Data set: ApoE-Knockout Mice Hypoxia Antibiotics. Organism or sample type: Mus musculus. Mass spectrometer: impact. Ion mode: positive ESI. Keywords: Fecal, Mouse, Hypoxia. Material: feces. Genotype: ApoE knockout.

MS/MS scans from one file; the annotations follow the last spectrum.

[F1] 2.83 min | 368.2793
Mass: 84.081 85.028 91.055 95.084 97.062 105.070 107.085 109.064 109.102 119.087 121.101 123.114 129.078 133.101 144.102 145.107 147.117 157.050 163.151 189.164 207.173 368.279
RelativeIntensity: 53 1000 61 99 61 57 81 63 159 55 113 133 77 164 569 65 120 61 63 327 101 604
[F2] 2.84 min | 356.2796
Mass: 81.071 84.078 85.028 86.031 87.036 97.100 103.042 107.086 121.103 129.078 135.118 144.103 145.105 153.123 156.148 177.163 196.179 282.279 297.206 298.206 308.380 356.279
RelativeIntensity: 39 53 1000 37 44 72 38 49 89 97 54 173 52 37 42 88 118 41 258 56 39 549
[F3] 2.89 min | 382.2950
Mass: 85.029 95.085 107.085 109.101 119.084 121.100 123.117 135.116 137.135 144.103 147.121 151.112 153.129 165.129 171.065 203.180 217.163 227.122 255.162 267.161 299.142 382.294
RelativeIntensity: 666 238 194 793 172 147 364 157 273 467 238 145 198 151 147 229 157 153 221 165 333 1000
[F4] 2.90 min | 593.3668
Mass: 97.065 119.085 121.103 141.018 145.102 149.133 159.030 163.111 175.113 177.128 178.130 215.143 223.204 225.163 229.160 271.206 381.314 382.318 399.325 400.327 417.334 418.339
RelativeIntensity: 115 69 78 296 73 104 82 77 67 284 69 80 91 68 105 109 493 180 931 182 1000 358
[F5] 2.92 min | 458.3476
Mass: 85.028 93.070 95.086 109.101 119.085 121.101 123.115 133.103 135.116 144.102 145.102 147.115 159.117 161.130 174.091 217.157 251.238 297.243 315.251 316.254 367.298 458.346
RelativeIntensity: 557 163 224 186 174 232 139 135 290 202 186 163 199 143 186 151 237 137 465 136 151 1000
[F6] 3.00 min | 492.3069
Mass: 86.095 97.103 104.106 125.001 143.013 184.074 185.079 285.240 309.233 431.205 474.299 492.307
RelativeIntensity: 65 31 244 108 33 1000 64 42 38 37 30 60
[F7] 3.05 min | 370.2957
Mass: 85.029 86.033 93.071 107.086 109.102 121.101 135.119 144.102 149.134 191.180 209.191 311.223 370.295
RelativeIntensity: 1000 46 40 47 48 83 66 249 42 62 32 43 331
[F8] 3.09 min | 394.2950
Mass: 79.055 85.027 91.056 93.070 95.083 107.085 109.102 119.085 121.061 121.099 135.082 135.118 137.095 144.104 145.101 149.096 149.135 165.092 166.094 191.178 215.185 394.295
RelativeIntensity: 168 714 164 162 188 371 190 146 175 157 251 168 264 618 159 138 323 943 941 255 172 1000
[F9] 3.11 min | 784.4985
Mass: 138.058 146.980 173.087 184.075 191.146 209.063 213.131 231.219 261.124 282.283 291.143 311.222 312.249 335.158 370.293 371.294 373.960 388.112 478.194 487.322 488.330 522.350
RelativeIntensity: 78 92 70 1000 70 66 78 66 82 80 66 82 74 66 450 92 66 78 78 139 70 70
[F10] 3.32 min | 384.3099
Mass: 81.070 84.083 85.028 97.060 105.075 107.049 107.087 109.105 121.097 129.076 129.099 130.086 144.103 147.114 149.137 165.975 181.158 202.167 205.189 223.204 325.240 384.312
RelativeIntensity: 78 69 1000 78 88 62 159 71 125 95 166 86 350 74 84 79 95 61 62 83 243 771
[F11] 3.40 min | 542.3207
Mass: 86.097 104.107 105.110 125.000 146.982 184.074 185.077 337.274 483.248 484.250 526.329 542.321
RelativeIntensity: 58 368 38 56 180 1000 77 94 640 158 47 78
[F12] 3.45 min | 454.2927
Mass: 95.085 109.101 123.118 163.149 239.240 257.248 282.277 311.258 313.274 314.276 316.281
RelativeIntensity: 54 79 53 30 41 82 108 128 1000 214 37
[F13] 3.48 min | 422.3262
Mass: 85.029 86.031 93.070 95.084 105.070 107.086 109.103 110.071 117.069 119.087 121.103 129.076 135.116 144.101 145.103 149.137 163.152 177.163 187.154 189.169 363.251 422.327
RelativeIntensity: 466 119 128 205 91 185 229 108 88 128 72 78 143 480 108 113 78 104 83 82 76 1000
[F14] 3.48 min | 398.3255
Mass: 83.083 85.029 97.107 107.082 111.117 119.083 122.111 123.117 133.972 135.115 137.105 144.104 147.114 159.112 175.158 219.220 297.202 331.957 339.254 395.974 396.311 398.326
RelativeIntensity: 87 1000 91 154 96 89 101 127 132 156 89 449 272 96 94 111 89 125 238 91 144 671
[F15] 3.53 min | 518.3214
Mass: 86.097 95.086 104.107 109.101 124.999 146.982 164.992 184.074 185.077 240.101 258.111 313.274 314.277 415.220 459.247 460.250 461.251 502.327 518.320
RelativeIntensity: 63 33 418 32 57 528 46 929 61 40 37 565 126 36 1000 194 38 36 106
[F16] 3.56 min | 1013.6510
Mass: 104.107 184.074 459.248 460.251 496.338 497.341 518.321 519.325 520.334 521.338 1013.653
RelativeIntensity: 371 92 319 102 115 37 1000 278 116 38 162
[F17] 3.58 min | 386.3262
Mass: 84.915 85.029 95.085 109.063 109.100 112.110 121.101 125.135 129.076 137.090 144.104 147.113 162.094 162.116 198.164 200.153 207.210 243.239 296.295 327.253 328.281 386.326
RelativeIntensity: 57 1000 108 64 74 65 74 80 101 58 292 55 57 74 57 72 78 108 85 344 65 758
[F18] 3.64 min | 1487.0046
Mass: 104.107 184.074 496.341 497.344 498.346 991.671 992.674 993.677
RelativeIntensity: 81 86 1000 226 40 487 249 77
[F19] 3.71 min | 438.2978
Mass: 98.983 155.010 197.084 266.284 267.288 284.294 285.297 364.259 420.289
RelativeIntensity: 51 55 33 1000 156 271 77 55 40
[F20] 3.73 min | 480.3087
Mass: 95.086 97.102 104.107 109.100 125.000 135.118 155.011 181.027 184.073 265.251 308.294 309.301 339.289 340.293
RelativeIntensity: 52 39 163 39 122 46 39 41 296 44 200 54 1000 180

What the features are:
F1 (368.2793): Fragments are those of a acylcarnitine. Mass fits CAR 14:2, C21H37NO4, as [M+H]+.
Peak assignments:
  84.081: C5H10N+
  85.028: C4H5O2+
  91.055: C7H7+
  95.084: C7H11+
  105.070: C8H9+
  107.085: C8H11+
  109.064: C7H9O+
  109.102: C8H13+
  119.087: C9H11+
  121.101: C9H13+
  133.101: C10H13+
  144.102: C7H14NO2+
  147.117: C11H15+
  157.050: C7H9O4+
  189.164: C14H21+
  207.173: C14H23O+
  368.279: C21H38NO4+ (precursor)
F2 (356.2796): CAR 13:1, C20H37NO4, [M+H]+; acylcarnitine by its class-specific fragments. The chain is known only by its carbons and double bonds.
Peak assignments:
  85.028: C4H5O2+
  97.100: C7H13+
  107.086: C8H11+
  135.118: C10H15+
  144.103: C7H14NO2+
  177.163: C13H21+
  282.279: C18H36NO+ (C2H2O3 lost)
  297.206: C17H29O4+ (C3H9N lost)
  356.279: C20H38NO4+ (precursor)
F3 (382.2950): The ion is C22H40NO4+. Estimated probability 1.00.
Peak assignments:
  85.029: C4H5O2+
  95.085: C7H11+
  107.085: C8H11+
  109.101: C8H13+
  119.084: C9H11+
  121.100: C9H13+
  123.117: C9H15+
  135.116: C10H15+
  144.103: C7H14NO2+
  151.112: C10H15O+
  153.129: C10H17O+
  171.065: C8H11O4+
  203.180: C15H23+
  255.162: C14H23O4+
  267.161: C15H23O4+
  382.294: C22H40NO4+ (precursor)
F4 (593.3668): Likely formula C33H52O9 ([M+H]+, ion C33H53O9+). Estimated probability 0.96.
Peak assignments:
  97.065: C6H9O+
  119.085: C9H11+
  121.103: C9H13+
  141.018: C6H5O4+
  145.102: C11H13+
  149.133: C11H17+
  159.030: C6H7O5+
  163.111: C11H15O+
  175.113: C12H15O+
  177.128: C12H17O+
  215.143: C15H19O+
  223.204: C15H27O+
  225.163: C17H21+
  229.160: C16H21O+
  271.206: C19H27O+
  381.314: C27H41O+
  399.325: C27H43O2+
  417.334: C27H45O3+
F5 (458.3476): Level 3: CAR 18:1;O2 | C25H47NO6 | [M+H]+.
Peak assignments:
  85.028: C4H5O2+
  93.070: C7H9+
  95.086: C7H11+
  109.101: C8H13+
  119.085: C9H11+
  121.101: C9H13+
  123.115: C9H15+
  133.103: C10H13+
  135.116: C10H15+
  144.102: C7H14NO2+
  145.102: C11H13+
  147.115: C11H15+
  159.117: C12H15+
  174.091: C11H12NO+
  217.157: C15H21O+
  251.238: C17H31O+
  297.243: C18H33O3+
  315.251: C18H35O4+
  458.346: C25H48NO6+ (precursor)
F6 (492.3069): Level 3: LPC 16:2 | C24H46NO7P | [M+H]+. The chain is known only by its carbons and double bonds.
Peak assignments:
  104.106: C5H14NO+
  125.001: C2H6O4P+
  285.240: C17H33O3+
  492.307: C24H47NO7P+ (precursor)
F7 (370.2957): Fragments are those of a acylcarnitine. Mass fits CAR 14:1, C21H39NO4, as [M+H]+. May be an in-source fragment of F9.
Peak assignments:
  85.029: C4H5O2+
  93.071: C7H9+
  107.086: C8H11+
  109.102: C8H13+
  121.101: C9H13+
  144.102: C7H14NO2+
  149.134: C11H17+
  191.180: C14H23+
  311.223: C18H31O4+ (C3H9N lost)
  370.295: C21H40NO4+ (precursor)
F8 (394.2950): The ion is C23H40NO4+. Estimated probability 0.97.
Peak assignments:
  79.055: C6H7+
  85.027: C4H5O2+
  93.070: C7H9+
  107.085: C8H11+
  109.102: C8H13+
  119.085: C9H11+
  135.082: C9H11O+
  135.118: C10H15+
  137.095: C9H13O+
  145.101: C11H13+
  149.096: C10H13O+
  165.092: C10H13O2+
  191.178: C14H23+
  394.295: C23H40NO4+ (precursor)
F9 (784.4985): No confident match or formula.
F10 (384.3099): Fragments are those of a acylcarnitine. Mass fits CAR 15:1, C22H41NO4, as [M+H]+.
Peak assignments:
  81.070: C6H9+
  85.028: C4H5O2+
  107.049: C7H7O+
  107.087: C8H11+
  130.086: C6H12NO2+
  144.103: C7H14NO2+
  181.158: C12H21O+
  223.204: C15H27O+
  325.240: C19H33O4+ (C3H9N lost)
  384.312: C22H42NO4+ (precursor)
F11 (542.3207): The ion is C26H50NNaO7P+. Class: Glycerophospholipids. Estimated probability 0.99.
Peak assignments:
  86.097: C5H12N+
  104.107: C5H14NO+
  146.982: C2H5NaO4P+
  483.248: C23H41NaO7P+ (C3H9N lost)
  542.321: C26H50NNaO7P+ (precursor)
F12 (454.2927): Lipid: LPE 16:0 (C21H44NO7P, [M+H]+). Branching and the place of the chain on the backbone are not determined.
Peak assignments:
  95.085: C7H11+
  109.101: C8H13+
  123.118: C9H15+
  257.248: C16H33O2+
  282.277: C18H36NO+
  311.258: C19H35O3+
  313.274: C19H37O3+
F13 (422.3262): Lipid: CAR 18:3 (C25H43NO4, [M+H]+).
Peak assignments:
  85.029: C4H5O2+
  93.070: C7H9+
  95.084: C7H11+
  105.070: C8H9+
  107.086: C8H11+
  117.069: C9H9+
  121.103: C9H13+
  135.116: C10H15+
  144.101: C7H14NO2+
  177.163: C13H21+
  363.251: C22H35O4+ (C3H9N lost)
  422.327: C25H44NO4+ (precursor)
F14 (398.3255): Level 3: CAR 16:1 | C23H43NO4 | [M+H]+. Double-bond position and branching are not determined.
Peak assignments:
  85.029: C4H5O2+
  111.117: C8H15+
  123.117: C9H15+
  144.104: C7H14NO2+
  339.254: C20H35O4+ (C3H9N lost)
  398.326: C23H44NO4+ (precursor)
F15 (518.3214): C24H50NO7P, [M+Na]+: LPC 16:0 or an isomer (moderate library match). Branching and the place of the chain on the backbone are not determined. Possibly an in-source product of F16.
Peak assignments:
  86.097: C5H12N+
  95.086: C7H11+
  104.107: C5H14NO+
  109.101: C8H13+
  146.982: C2H5NaO4P+
  313.274: C19H37O3+
  415.220: C19H37NaO6P+
  459.247: C21H41NaO7P+ (C3H9N lost)
  518.320: C24H50NNaO7P+ (precursor)
F16 (1013.6510): The ion is C48H100N2NaO14P2+.
Peak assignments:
  104.107: C5H14NO+
  1013.653: C48H100N2NaO14P2+ (precursor)
F17 (386.3262): [M+H]+ of CAR 15:0, C22H43NO4 (rule-based lipid annotation).
Peak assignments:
  85.029: C4H5O2+
  95.085: C7H11+
  109.100: C8H13+
  121.101: C9H13+
  207.210: C15H27+
  296.295: C19H38NO+ (C3H6O3 lost)
  327.253: C19H35O4+ (C3H9N lost)
  386.326: C22H44NO4+ (precursor)
F18 (1487.0046): Unassigned.
F19 (438.2978): Tentative: LPE O-16:1 (C21H44NO6P, [M+H]+).
Peak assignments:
  98.983: H4O4P+
  155.010: C3H8O5P+
  266.284: C18H36N+
  284.294: C18H38NO+
  364.259: C18H39NO4P+ (C3H6O2 lost)
  420.289: C21H43NO5P+ (H2O lost)
F20 (480.3087): The ion is C23H47NO7P+. Class: Glycerophospholipids.
Peak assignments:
  95.086: C7H11+
  104.107: C5H14NO+
  125.000: C2H6O4P+
  135.118: C10H15+
  184.073: C5H15NO4P+
  265.251: C18H33O+
  308.294: C20H38NO+
  339.289: C21H39O3+
